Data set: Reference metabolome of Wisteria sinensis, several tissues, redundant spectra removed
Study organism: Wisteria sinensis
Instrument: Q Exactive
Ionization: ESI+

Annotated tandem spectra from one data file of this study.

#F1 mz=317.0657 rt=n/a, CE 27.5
317.066=999 C16H13O7+ (precursor), 302.042=105 C15H10O7+•, 183.029=85 C8H7O5+, 186.016=46 C7H6O6+•, 153.018=36 C7H5O4+, 168.005=36 C7H4O5+•, 199.023=35 C8H7O6+, 271.060=35 C15H11O5+ loss of CH2O2, 153.055=28 C8H9O3+, 301.033=26, 134.036=23 C8H6O2+•, 299.055=21 C16H11O6+ loss of H2O, 261.076=20 C14H13O5+ loss of C2O2, 284.032=19 C15H8O6+•, 245.045=18 C13H9O5+ loss of C3H4O2, 256.037=18 C14H8O5+•, 91.055=17 C7H7+, 169.013=14 C7H5O5+, 246.052=14 C13H10O5+•, 125.023=13 C6H5O3+, 161.023=13 C9H5O3+, 171.029=13 C7H7O5+, 69.034=12 C4H5O+, 229.050=12 C13H9O4+ loss of C3H4O3, 200.047=11 C12H8O3+•, 123.008=10, 228.042=10, 243.065=10 C14H11O4+ loss of C2H2O3, 257.045=8 C14H9O5+ loss of C2H4O2, 289.070=8, 68.998=7 C3HO2+, 215.071=7 C13H11O3+, 218.058=7, 274.047=7, 285.039=7 C15H9O6+ loss of CH4O, 81.070=6
Identity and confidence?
Ion formula C16H13O7+; adduct and structure open.

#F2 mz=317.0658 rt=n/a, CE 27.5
317.066=999 C16H13O7+ (precursor), 229.050=281 C13H9O4+ loss of C3H4O3, 153.018=195 C7H5O4+, 257.045=185 C14H9O5+ loss of C2H4O2, 302.042=141 C15H10O7+•, 285.039=66 C15H9O6+ loss of CH4O, 205.050=45 C11H9O4+, 150.031=27, 274.047=26, 299.102=26, 191.034=25 C10H7O4+, 204.042=23, 203.034=22 C11H7O4+, 201.055=19 C12H9O3+, 213.055=19 C13H9O3+, 68.998=18 C3HO2+, 105.034=16 C7H5O+, 173.060=16 C11H9O2+, 217.050=16 C12H9O4+, 228.042=16, 135.044=14 C8H7O2+, 145.064=14 C10H9O+, 284.031=14, 273.038=13, 121.029=12 C7H5O2+, 153.053=12, 187.039=12 C11H7O3+, 215.035=12 C12H7O4+, 261.075=12 C14H13O5+ loss of C2O2, 271.061=12, 122.060=11, 133.028=11, 139.040=11, 163.039=11, 245.045=11, 246.052=11
What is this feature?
Ion formula C16H13O7+; adduct and structure open.

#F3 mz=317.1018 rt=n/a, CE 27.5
167.034=999 C8H7O4+, 317.102=951 C17H17O6+ (precursor), 177.055=543 C10H9O3+, 152.010=368, 170.021=354, 145.029=148 C9H5O2+, 117.034=127 C8H5O+, 135.044=111 C8H7O2+, 89.039=93 C7H5+, 163.039=90 C9H7O3+, 149.060=89 C9H9O2+, 193.050=80 C10H9O4+, 299.091=79 C17H15O5+ loss of H2O, 150.068=65, 178.026=58, 95.050=57 C6H7O+, 124.016=42, 302.078=36, 267.065=34 C16H11O4+ loss of CH6O2
What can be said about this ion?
Level 3: related to the [M+H]+ ion of Homobutein, COc1cc(C=CC(=O)c2ccc(O)cc2O)ccc1O, with +CH2O (+30.0106 Da). Formula C17H16O6, [M+H]+. The link is tentative.

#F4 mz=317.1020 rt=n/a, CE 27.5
123.044=999 C7H7O2+, 317.102=434 C17H17O6+ (precursor), 195.065=397 C10H11O4+, 163.039=319 C9H7O3+, 107.050=266 C7H7O+, 147.044=133 C9H7O2+, 135.044=122 C8H7O2+, 285.076=95 C16H13O5+ loss of CH4O, 95.050=92 C6H7O+, 183.065=87 C9H11O4+, 151.039=69 C8H7O3+, 153.055=61 C8H9O3+, 176.047=50, 67.055=49 C5H7+, 91.055=45 C7H7+, 181.050=43 C9H9O4+, 79.055=42 C6H7+, 148.052=41, 194.058=41, 119.049=38, 133.029=38, 257.080=36, 253.050=32
Identity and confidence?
Ion C17H17O6+, likely [M+H]+ of C17H16O6; structure open.
Candidates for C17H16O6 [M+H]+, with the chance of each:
- Pendulone, COC1=C(OC)C(=O)C(C2COc3cc(O)ccc3C2)=CC1=O: 21%
- COc1c(O)cc2c(c1OC)OC1c3ccc(O)cc3OCC21: 7%
- COc1cc(OC)c2c(c1O)OC1c3ccc(O)cc3OCC21: 4%
- none of these: 68%

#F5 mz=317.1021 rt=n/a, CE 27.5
317.102=999 C17H17O6+ (precursor), 111.044=549 C6H7O2+, 179.070=413 C10H11O3+, 139.039=361 C7H7O3+, 207.065=298 C11H11O4+, 123.044=247 C7H7O2+, 181.050=237 C9H9O4+, 151.075=230 C9H11O2+, 91.055=147 C7H7+, 137.060=126 C8H9O2+, 121.065=112 C8H9O+, 65.039=101 C5H5+, 93.034=96 C6H5O+, 119.049=71 C8H7O+, 167.034=55 C8H7O4+, 153.054=44 C8H9O3+, 177.055=44 C10H9O3+, 139.075=43 C8H11O2+, 137.023=41 C7H5O3+, 135.044=38 C8H7O2+, 95.050=28 C6H7O+, 299.055=26, 302.041=26, 81.070=23 C6H9+, 93.070=22 C7H9+, 163.039=21, 164.047=21, 107.049=20, 271.060=19, 119.086=18, 289.107=18, 105.070=17, 109.101=17, 299.092=17
Best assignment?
Ion C17H17O6+, likely [M+H]+ of C17H16O6; structure open.

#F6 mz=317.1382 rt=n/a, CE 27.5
137.060=999 C8H9O2+, 151.075=539 C9H11O2+, 165.055=413 C9H9O3+, 175.075=369 C11H11O2+, 123.044=334 C7H7O2+, 147.044=316 C9H7O2+, 91.055=254 C7H7+, 271.096=252 C16H15O4+ loss of C2H6O, 149.060=238 C9H9O2+, 129.070=174 C10H9+, 273.112=158 C16H17O4+ loss of C2H4O, 299.129=157 C18H19O4+ loss of H2O, 119.049=136 C8H7O+, 69.034=130 C4H5O+, 165.070=121 C13H9+, 253.086=120 C16H13O3+ loss of C2H8O2, 121.065=117 C8H9O+, 239.070=110 C15H11O3+ loss of C3H10O2, 157.065=103 C11H9O+, 211.076=100 C14H11O2+, 195.081=99 C14H11O+, 257.043=95, 299.095=94, 161.060=93 C10H9O2+, 153.018=91 C7H5O4+, 153.055=88 C8H9O3+, 122.036=87, 221.096=86 C16H13O+ loss of C2H8O4, 225.090=80 C15H13O2+ loss of C3H8O3, 221.060=78 C15H9O2+ loss of C3H12O3, 253.121=78, 135.044=75 C8H7O2+, 95.050=71 C6H7O+, 229.049=71 C13H9O4+ loss of C5H12O, 285.039=71, 193.065=68
What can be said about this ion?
Ion formula C18H21O5+; adduct and structure open.

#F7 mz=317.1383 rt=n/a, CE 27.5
137.060=999 C8H9O2+, 151.076=630 C9H11O2+, 175.076=374 C11H11O2+, 271.096=338 C16H15O4+ loss of C2H6O, 91.055=290 C7H7+, 149.060=281 C9H9O2+, 147.044=205 C9H7O2+, 129.070=200 C10H9+, 165.070=182 C13H9+, 121.065=152 C8H9O+, 299.128=149 C18H19O4+ loss of H2O, 273.112=146 C16H17O4+ loss of C2H4O, 119.050=130 C8H7O+, 157.065=127 C11H9O+, 123.044=125 C7H7O2+, 239.071=119 C15H11O3+ loss of C3H10O2, 211.075=107 C14H11O2+, 253.086=104 C16H13O3+ loss of C2H8O2, 197.060=101 C13H9O2+, 221.061=99, 302.042=99, 241.085=94 C15H13O3+ loss of C3H8O2, 153.018=85 C7H5O4+, 122.036=83, 167.086=81 C13H11+, 221.096=79 C16H13O+ loss of C2H8O4, 213.090=78, 253.122=78 C17H17O2+ loss of CH2O2 + H2O, 195.081=77 C14H11O+, 193.050=75 C10H9O4+, 147.080=73 C10H11O+, 107.050=71 C7H7O+, 225.091=71 C15H13O2+ loss of C3H8O3, 135.044=70 C8H7O2+, 150.032=69, 95.050=68 C6H7O+
What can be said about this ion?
Ion C18H21O5+, likely [M+H]+ of C18H20O5; structure open.

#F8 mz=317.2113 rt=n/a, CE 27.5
109.102=999 C8H13+, 317.211=954 C20H29O3+ (precursor), 137.096=743 C9H13O+, 151.076=694 C9H11O2+, 119.086=667 C9H11+, 67.055=537 C5H7+, 107.086=403 C8H11+, 81.071=387 C6H9+, 95.050=366 C6H7O+, 123.081=310 C8H11O+, 207.138=266 C13H19O2+, 189.127=263 C13H17O+, 95.086=260 C7H11+, 93.070=250 C7H9+, 105.070=249 C8H9+, 109.065=229 C7H9O+, 91.055=215 C7H7+, 79.055=173 C6H7+, 55.055=162 C4H7+, 299.200=162 C20H27O2+ loss of H2O, 133.101=156 C10H13+, 135.081=149 C9H11O+, 161.096=123 C11H13O+, 243.138=122 C16H19O2+ loss of C4H10O, 121.102=115 C9H13+, 87.045=108 C4H7O2+, 145.101=107 C11H13+, 159.117=103 C12H15+, 163.112=101 C11H15O+, 131.086=100 C10H11+, 256.263=100, 97.065=94 C6H9O+, 57.071=92 C4H9+, 149.096=92 C10H13O+, 165.091=89 C10H13O2+, 69.071=87 C5H9+
Identity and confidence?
Ion C20H29O3+, likely [M+H]+ of C20H28O3; structure open.
Candidates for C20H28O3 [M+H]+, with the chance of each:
- hydroxyretinoate, CC(C=CC1=C(C)C(O)CCC1(C)C)=CC=CC(C)=CC(=O)O: 18%
- CC(C=CC1=C(C)C(=O)C(O)CC1(C)C)=CC=CC(C)=CCO: 7%
- CC(C=CC=C(C)C=CC(=O)C1(C)CC(O)CC1(C)C)=CC=O: 5%
- CC(C=CC=C(C)C=CC12OC1(C)CC(O)CC2(C)C)=CC=O (in silico): 3%
- none of these: 67%

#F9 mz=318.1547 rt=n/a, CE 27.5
156.102=999 C8H14NO2+, 138.091=238 C8H12NO+, 126.092=95 C7H12NO+, 85.029=82 C4H5O2+, 110.061=62 C6H8NO+, 69.034=50 C4H5O+, 110.097=42 C7H12N+, 86.097=40 C5H12N+, 97.029=32, 96.045=31, 301.119=31
What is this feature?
Ion C14H24NO7+, likely [M+H]+ of C14H23NO7; structure open.

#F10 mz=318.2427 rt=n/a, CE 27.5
62.061=999 C2H8NO+, 318.243=579 C20H32NO2+ (precursor), 257.190=308 C18H25O+ loss of C2H7NO, 131.086=274 C10H11+, 145.101=249 C11H13+, 173.133=232 C13H17+, 105.070=212 C8H9+, 159.117=207 C12H15+, 215.179=205 C16H23+, 91.055=189 C7H7+, 119.086=173 C9H11+, 117.070=171 C9H9+, 81.071=129 C6H9+, 133.101=129 C10H13+, 93.070=123 C7H9+, 239.179=117 C18H23+ loss of C2H9NO2, 67.055=110 C5H7+, 79.055=110 C6H7+, 147.117=106 C11H15+, 95.086=78 C7H11+, 107.086=78 C8H11+, 161.133=70 C12H17+, 129.070=68 C10H9+, 157.102=67 C12H13+, 171.117=60 C13H15+, 55.055=59 C4H7+, 130.086=54 C6H12NO2+, 197.133=51, 169.101=50 C13H13+, 183.117=49, 300.232=48 C20H30NO+ loss of H2O, 229.195=47 C17H25+ loss of C3H7NO2, 143.086=46 C11H11+, 121.102=41 C9H13+, 69.071=39, 98.060=37
Best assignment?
[M+H]+ of NAE 18:5, C20H31NO2 (rule-based lipid annotation).

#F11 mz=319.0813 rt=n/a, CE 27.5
319.080=999 C16H15O7+ (precursor), 301.071=975 C16H13O6+ loss of H2O, 151.039=897 C8H7O3+, 179.034=622 C9H7O4+, 153.055=610 C8H9O3+, 133.029=532 C8H5O2+, 123.044=361 C7H7O2+, 127.039=359 C6H7O3+, 286.047=282 C15H10O6+•, 165.055=277 C9H9O3+, 153.018=260 C7H5O4+, 137.060=189 C8H9O2+, 81.071=175 C6H9+, 69.071=163 C5H9+, 245.081=140 C14H13O4+ loss of C2H2O3, 95.086=135, 291.086=130, 67.055=125 C5H7+, 95.050=123 C6H7O+, 193.049=117 C10H9O4+, 93.070=115 C7H9+, 107.086=113 C8H11+, 105.070=108 C8H9+, 149.023=105 C8H5O3+, 81.034=101 C5H5O+, 217.049=101 C12H9O4+, 109.029=99 C6H5O2+, 273.075=98 C15H13O5+ loss of CH2O2, 133.102=90, 241.050=89 C14H9O4+ loss of C2H6O3, 125.023=86 C6H5O3+, 91.055=84 C7H7+, 69.034=83 C4H5O+, 143.057=80, 121.102=77, 269.045=77 C15H9O5+ loss of CH6O2
Annotation?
Ion C16H15O7+, likely [M+H]+ of C16H14O7; structure open.

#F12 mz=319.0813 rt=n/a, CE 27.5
151.039=999 C8H7O3+, 319.081=887 C16H15O7+ (precursor), 153.055=574 C8H9O3+, 123.044=517 C7H7O2+, 179.034=466 C9H7O4+, 301.071=330 C16H13O6+ loss of H2O, 127.039=184 C6H7O3+, 153.019=181 C7H5O4+, 169.050=161 C8H9O4+, 109.029=157 C6H5O2+, 285.039=153 C15H9O6+ loss of CH6O, 286.047=122 C15H10O6+•, 291.086=95 C15H15O6+ loss of CO, 133.028=65 C8H5O2+, 138.032=65, 165.055=65 C9H9O3+, 95.050=60 C6H7O+, 81.034=56 C5H5O+, 241.049=43 C14H9O4+ loss of C2H6O3, 213.055=41 C13H9O3+, 141.055=37, 269.044=37, 67.055=35, 83.050=34, 68.998=33
What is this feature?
Ion C16H15O7+, likely [M+H]+ of C16H14O7; structure open.

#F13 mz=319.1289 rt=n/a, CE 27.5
319.129=999 C16H19N2O5+ (precursor), 229.134=369 C14H17N2O+ loss of C2H2O4, 301.118=325 C16H17N2O4+ loss of H2O, 257.129=300 C15H17N2O2+ loss of CH2O3, 138.091=234 C8H12NO+, 182.045=175 C8H8NO4+, 284.092=144 C16H14NO4+ loss of H2O + NH3, 283.108=112 C16H15N2O3+ loss of 2 H2O, 273.124=104 C15H17N2O3+ loss of CH2O2, 255.113=91 C15H15N2O2+ loss of CH2O2 + H2O, 201.139=88 C13H17N2+, 136.040=74 C7H6NO2+, 92.050=59 C6H6N+, 164.034=56 C8H6NO3+, 65.039=40 C5H5+, 227.118=35 C14H15N2O+ loss of C2H4O4, 212.107=32 C14H14NO+, 154.050=31 C7H8NO3+, 91.055=29 C7H7+, 124.076=29 C7H10NO+, 228.088=28 C10H14NO5+ loss of C6H5N, 105.070=26 C8H9+, 259.109=26 C14H15N2O3+ loss of C2H4O2, 108.045=25 C6H6NO+, 239.118=25 C15H15N2O+ loss of CH4O4, 272.079=25, 81.070=24 C6H9+, 176.035=24 C9H6NO3+, 291.135=24 C15H19N2O4+ loss of CO, 120.045=23 C7H6NO+, 67.055=22 C5H7+, 214.123=22 C14H16NO+, 184.112=21 C13H14N+, 80.050=20 C5H6N+, 110.060=20 C6H8NO+, 155.086=20 C12H11+
What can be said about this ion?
Ion formula C16H19N2O5+; adduct and structure open.

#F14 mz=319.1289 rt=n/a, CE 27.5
319.129=999 C16H19N2O5+ (precursor), 229.134=469 C14H17N2O+ loss of C2H2O4, 301.118=342 C16H17N2O4+ loss of H2O, 257.128=310 C15H17N2O2+ loss of CH2O3, 138.091=237 C8H12NO+, 182.045=161 C8H8NO4+, 284.091=138 C16H14NO4+ loss of H2O + NH3, 283.108=106 C16H15N2O3+ loss of 2 H2O, 273.123=102 C15H17N2O3+ loss of CH2O2, 255.113=92 C15H15N2O2+ loss of CH2O2 + H2O, 201.139=85 C13H17N2+, 136.039=83 C7H6NO2+, 164.034=53 C8H6NO3+, 92.050=42 C6H6N+, 227.118=42 C14H15N2O+ loss of C2H4O4, 65.039=40 C5H5+, 154.050=40 C7H8NO3+, 228.088=34, 176.034=31 C9H6NO3+, 124.076=28 C7H10NO+, 155.086=27 C12H11+, 212.108=27 C14H14NO+, 238.086=27 C15H12NO2+ loss of CH7NO3, 81.070=25 C6H9+, 91.055=24 C7H7+, 93.070=24 C7H9+, 199.087=23 C12H11N2O+, 291.134=23 C15H19N2O4+ loss of CO, 69.071=22 C5H9+, 110.060=22 C6H8NO+, 95.050=21 C6H7O+, 107.086=21 C8H11+, 272.080=21, 67.055=20 C5H7+, 120.044=19 C7H6NO+, 210.092=19 C14H12NO+
Which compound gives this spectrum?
Ion formula C16H19N2O5+; adduct and structure open.

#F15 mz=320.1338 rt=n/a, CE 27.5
158.081=999 C7H12NO3+, 140.071=544 C7H10NO2+, 114.055=222 C5H8NO2+, 258.134=128 C12H20NO5+ loss of CH2O3, 98.061=114 C5H8NO+, 70.066=110 C4H8N+, 85.029=105 C4H5O2+, 86.097=103 C5H12N+, 173.129=99, 96.045=98 C5H6NO+, 94.066=92 C6H8N+, 138.091=92 C8H12NO+, 320.138=84 C13H22NO8+ (precursor), 84.045=80 C4H6NO+, 240.122=61 C12H18NO4+ loss of CH4O4, 97.029=60 C5H5O2+, 109.029=56 C6H5O2+, 116.986=52, 98.976=49, 102.055=46 C4H8NO2+, 112.076=45 C6H10NO+, 186.077=45 C8H12NO4+, 302.124=45 C13H20NO7+ loss of H2O, 56.050=44 C3H6N+, 56.966=44, 96.081=44 C6H10N+, 81.034=43 C5H5O+, 279.076=43, 141.055=42 C7H9O3+, 168.102=42 C9H14NO2+, 69.034=40 C4H5O+, 134.997=40, 122.060=38, 69.071=37, 84.082=37, 237.029=37
Annotation?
Ion formula C13H22NO8+; adduct and structure open.

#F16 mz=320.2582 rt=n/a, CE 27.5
62.061=999 C2H8NO+, 320.258=383 C20H34NO2+ (precursor), 93.070=206 C7H9+, 119.086=159 C9H11+, 105.070=150 C8H9+, 81.071=138 C6H9+, 79.055=137 C6H7+, 259.206=136 C18H27O+ loss of C2H7NO, 91.055=121 C7H7+, 107.086=114 C8H11+, 67.055=113 C5H7+, 95.086=98 C7H11+, 133.101=97 C10H13+, 175.148=97 C13H19+, 121.101=94 C9H13+, 135.117=93 C10H15+, 147.117=90 C11H15+, 241.195=86 C18H25+ loss of C2H9NO2, 161.133=80 C12H17+, 149.133=75 C11H17+, 55.055=43 C4H7+, 131.086=43 C10H11+, 217.195=41 C16H25+, 159.118=40 C12H15+, 163.148=40 C12H19+, 109.101=39, 69.071=37, 302.248=31
Best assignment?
Level 3: NAE 18:4 | C20H33NO2 | [M+H]+.

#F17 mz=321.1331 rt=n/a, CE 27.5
217.122=999 C14H17O2+, 171.117=698 C13H15+, 143.086=260 C11H11+, 177.055=258 C10H9O3+, 156.093=160 C12H12+•, 145.028=128 C9H5O2+, 145.101=128 C11H13+, 129.070=84 C10H9+, 157.101=84 C12H13+, 199.112=79 C14H15O+, 69.034=74 C4H5O+, 105.070=72 C8H9+, 128.062=68, 131.086=64 C10H11+, 81.071=56 C6H9+, 117.034=56 C8H5O+, 142.078=53, 93.070=45 C7H9+, 141.070=42 C11H9+, 173.133=40 C13H17+, 91.055=38, 79.055=35, 275.091=35, 119.086=34, 95.086=33, 127.039=31
What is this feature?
Ion C17H21O6+, likely [M+H]+ of C17H20O6; structure open.

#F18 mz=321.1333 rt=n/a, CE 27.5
167.070=999 C9H11O3+, 123.044=597 C7H7O2+, 177.055=538 C10H9O3+, 161.060=464 C10H9O2+, 105.070=338 C8H9+, 133.065=319 C9H9O+, 145.028=283 C9H5O2+, 193.086=191 C11H13O3+, 107.050=188 C7H7O+, 149.060=159 C9H9O2+, 69.034=151 C4H5O+, 79.055=121 C6H7+, 117.034=112 C8H5O+, 127.039=101 C6H7O3+, 95.050=88 C6H7O+, 81.071=79 C6H9+, 115.055=66 C9H7+, 121.065=64 C8H9O+, 93.070=63 C7H9+, 321.138=61, 99.045=53 C5H7O2+, 95.086=47 C7H11+, 103.054=46 C8H7+, 91.055=44 C7H7+, 139.075=44 C8H11O2+, 89.039=41 C7H5+, 107.086=41 C8H11+, 67.055=40 C5H7+, 109.102=39, 111.044=37, 55.019=36, 69.071=33, 191.070=33, 125.060=32, 131.049=32
What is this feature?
Ion C17H21O6+, likely [M+H]+ of C17H20O6; structure open.
